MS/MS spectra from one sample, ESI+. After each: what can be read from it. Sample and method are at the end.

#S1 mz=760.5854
86.1041 18
125.0057 14
184.0771 100 C12H10NO+
185.0793 3
760.5913 4 precursor
ID: C42H83NO8P+; most likely C42H82NO8P as [M+H]+. No structure assigned. Class: Glycerophospholipids. (p = 0.95). Retention 3.8 min.

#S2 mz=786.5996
86.1039 23
104.1124 4
125.0059 13
184.0773 100 C12H10NO+
185.0808 6
ID: Ion formula C44H85NO8P+; adduct and structure open. Class: Glycerophospholipids. (p = 0.91). Retention 4.0 min.

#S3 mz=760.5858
86.1032 33
104.1124 2
125.0049 20
184.0777 100 C12H10NO+
185.0804 7
760.5857 3 precursor
ID: Lipid PC 34:1 (C42H82NO8P, [M+H]+), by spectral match. Sum composition; the individual chains are not resolved. Retention 4.2 min.

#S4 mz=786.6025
86.1034 27
87.1066 2
125.0054 22
184.0774 100 C12H10NO+
185.0801 4
786.6007 4 precursor
ID: Ion formula C44H85NO8P+; adduct and structure open. Class: Glycerophospholipids. (p = 0.99). Retention 4.4 min.

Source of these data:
Instrument: impact
Method: LC-MS C18 positive ESI, maXis Impact
Run type: blank
